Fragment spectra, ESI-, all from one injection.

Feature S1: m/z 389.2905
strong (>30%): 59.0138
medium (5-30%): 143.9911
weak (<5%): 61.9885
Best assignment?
Composition C21H41O6-; not identified further. Observed at 1464 s. Energy setting: 30.
Fragment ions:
- 59.0138 C2H3O2-

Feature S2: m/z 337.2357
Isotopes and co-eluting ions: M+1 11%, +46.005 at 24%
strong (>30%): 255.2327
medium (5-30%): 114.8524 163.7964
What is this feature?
Composition C18H34NaO4-; not identified further. This ion alone may not settle the call. Observed at 1216 s. Energy setting: 30.
Fragment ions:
- 255.2327 C16H31O2-

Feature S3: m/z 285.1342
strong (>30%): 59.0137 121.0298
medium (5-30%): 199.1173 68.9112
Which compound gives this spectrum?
Composition C14H21O6-; not identified further. Observed at 1196 s. Energy setting: 30.
Fragment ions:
- 121.0298 C7H5O2-
- 59.0137 C2H3O2-

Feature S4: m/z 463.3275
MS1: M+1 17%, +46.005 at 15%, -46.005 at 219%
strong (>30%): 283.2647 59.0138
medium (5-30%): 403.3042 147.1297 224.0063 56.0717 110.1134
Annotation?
Composition C24H47O8-; not identified further. This ion alone may not settle the call. Observed at 1309 s. Energy setting: 30.
Fragment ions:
- 283.2647 C18H35O2-
- 59.0138 C2H3O2-

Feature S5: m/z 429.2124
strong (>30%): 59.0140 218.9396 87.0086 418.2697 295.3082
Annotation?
Composition C21H33O9-; not identified further. This ion alone may not settle the call. Observed at 1621 s. Energy setting: 30.
Fragment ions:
- 87.0086 C3H3O3-
- 59.0140 C2H3O2-

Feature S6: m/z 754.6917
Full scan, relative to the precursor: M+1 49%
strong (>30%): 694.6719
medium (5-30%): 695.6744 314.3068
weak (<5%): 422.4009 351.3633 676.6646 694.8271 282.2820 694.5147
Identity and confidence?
[M+CH3COO]- of Cer 44:0;O3, C44H89NO4. Observed at 1188 s. Energy setting: 30.
Fragment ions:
- 694.6719 C44H88NO4-
- 422.4009 C27H52NO2-
- 314.3068 C19H40NO2-

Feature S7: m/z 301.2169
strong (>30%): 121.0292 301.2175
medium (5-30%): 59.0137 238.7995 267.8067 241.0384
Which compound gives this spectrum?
Composition C20H29O2-; not identified further. Observed at 1396 s. Energy setting: 30.
Fragment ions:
- 301.2175 C20H29O2- precursor
- 121.0292 C7H5O2-
- 59.0137 C2H3O2-

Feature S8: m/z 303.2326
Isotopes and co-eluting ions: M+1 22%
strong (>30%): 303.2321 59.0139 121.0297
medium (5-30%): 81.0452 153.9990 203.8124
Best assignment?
Composition C20H31O2-; not identified further. Observed at 1329 s. Energy setting: 30.
Fragment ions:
- 303.2321 C20H31O2- precursor
- 121.0297 C7H5O2-
- 59.0139 C2H3O2-

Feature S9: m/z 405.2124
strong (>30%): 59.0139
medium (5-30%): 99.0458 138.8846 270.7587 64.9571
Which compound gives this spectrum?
Composition C19H33O9-; not identified further. Observed at 1760 s. Energy setting: 30.
Fragment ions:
- 99.0458 C5H7O2-
- 59.0139 C2H3O2-

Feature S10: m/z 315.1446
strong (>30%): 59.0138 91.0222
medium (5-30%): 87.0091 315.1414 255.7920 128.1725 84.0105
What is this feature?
Composition C15H23O7-; not identified further. This ion alone may not settle the call. Observed at 1194 s. Energy setting: 30.
Fragment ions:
- 315.1414 C15H23O7- precursor
- 87.0091 C3H3O3-
- 59.0138 C2H3O2-

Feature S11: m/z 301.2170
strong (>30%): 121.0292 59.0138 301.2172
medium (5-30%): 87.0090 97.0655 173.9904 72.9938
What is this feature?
C20H29O2-; most likely C20H30O2 as [M-H]-. No structure assigned. Observed at 1183 s. Energy setting: 30.
Fragment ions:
- 301.2172 C20H29O2- precursor
- 121.0292 C7H5O2-
- 97.0655 C6H9O-
- 59.0138 C2H3O2-

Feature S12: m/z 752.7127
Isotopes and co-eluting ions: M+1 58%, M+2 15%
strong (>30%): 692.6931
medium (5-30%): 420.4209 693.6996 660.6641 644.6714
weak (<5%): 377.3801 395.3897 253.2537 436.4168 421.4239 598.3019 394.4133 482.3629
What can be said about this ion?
C47H94NO5-; most likely C45H91NO3 as [M+CH3COO]-. No structure assigned. Likely class: Sphingolipids. Observed at 1217 s. Energy setting: 30.
Fragment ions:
- 692.6931 C45H90NO3-
- 644.6714 C44H86NO-
- 420.4209 C28H54NO-
- 395.3897 C26H51O2-

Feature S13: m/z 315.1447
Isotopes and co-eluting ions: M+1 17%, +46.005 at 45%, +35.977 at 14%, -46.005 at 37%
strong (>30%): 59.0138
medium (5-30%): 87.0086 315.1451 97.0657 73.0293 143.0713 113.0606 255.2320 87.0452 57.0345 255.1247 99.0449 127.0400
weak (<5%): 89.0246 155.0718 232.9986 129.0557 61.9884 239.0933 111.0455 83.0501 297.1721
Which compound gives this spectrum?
Tentative composition C15H23O7-. Observed at 1610 s. Energy setting: 30.
Fragment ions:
- 315.1451 C15H23O7- precursor
- 143.0713 C7H11O3-
- 127.0400 C6H7O3-
- 113.0606 C6H9O2-
- 99.0449 C5H7O2-
- 97.0657 C6H9O-
- 89.0246 C3H5O3-
- 87.0452 C4H7O2-
- 87.0086 C3H3O3-
- 73.0293 C3H5O2-
- 59.0138 C2H3O2-
- 57.0345 C3H5O-

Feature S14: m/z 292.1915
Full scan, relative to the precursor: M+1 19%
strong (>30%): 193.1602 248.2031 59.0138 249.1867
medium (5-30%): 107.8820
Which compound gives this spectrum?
Composition C17H26NO3-; not identified further. Observed at 1244 s. Energy setting: 30.
Fragment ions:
- 249.1867 C16H25O2-
- 193.1602 C13H21O-
- 59.0138 C2H3O2-

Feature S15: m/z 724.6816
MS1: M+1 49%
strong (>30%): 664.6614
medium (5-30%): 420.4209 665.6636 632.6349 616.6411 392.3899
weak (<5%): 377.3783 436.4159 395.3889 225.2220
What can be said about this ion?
Composition C45H90NO5-; not identified further. Likely class: Sphingolipids. Observed at 1186 s. Energy setting: 30.
Fragment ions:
- 664.6614 C43H86NO3-
- 632.6349 C42H82NO2-
- 616.6411 C42H82NO-
- 420.4209 C28H54NO-
- 392.3899 C26H50NO-

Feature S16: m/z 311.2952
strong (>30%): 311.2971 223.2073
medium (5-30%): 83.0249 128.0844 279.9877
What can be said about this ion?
Composition C20H39O2-; not identified further. Likely class: Prenol lipids. Observed at 1324 s. Energy setting: 30.
Fragment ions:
- 311.2971 C20H39O2- precursor
- 223.2073 C15H27O-

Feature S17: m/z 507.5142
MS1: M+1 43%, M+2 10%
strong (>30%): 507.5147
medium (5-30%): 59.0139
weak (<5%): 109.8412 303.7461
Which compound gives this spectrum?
Composition C34H67O2-; not identified further. Observed at 1209 s. Energy setting: 30.
Fragment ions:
- 507.5147 C34H67O2- precursor
- 59.0139 C2H3O2-

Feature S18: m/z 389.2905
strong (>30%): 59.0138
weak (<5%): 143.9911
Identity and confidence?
Composition C21H41O6-; not identified further. Observed at 1434 s. Energy setting: 30.
Fragment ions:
- 59.0138 C2H3O2-

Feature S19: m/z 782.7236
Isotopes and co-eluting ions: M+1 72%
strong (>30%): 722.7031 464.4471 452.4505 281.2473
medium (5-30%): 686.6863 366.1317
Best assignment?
[M+CH3COO]- of Cer 46:0;O3, C46H93NO4. Observed at 1200 s. Energy setting: 30.
Fragment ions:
- 722.7031 C46H92NO4-
- 464.4471 C30H58NO2-

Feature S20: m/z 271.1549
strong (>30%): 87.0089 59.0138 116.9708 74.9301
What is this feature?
Composition C14H23O5-; not identified further. Observed at 1732 s. Energy setting: 30.
Fragment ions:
- 87.0089 C3H3O3-
- 59.0138 C2H3O2-

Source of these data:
Organism: Caenorhabditis elegans
Acquired on: Thermo Orbitrap ID-X Tribrid
Time: day 1 adult
Genotype: wild type
Medium: NGM plates with OP50, 51 mM NaCl
Material: whole worms (day 1 adults)
Method: negative mode lipidomics, C18
This injection: sample source: C.Elegans tissue
Study: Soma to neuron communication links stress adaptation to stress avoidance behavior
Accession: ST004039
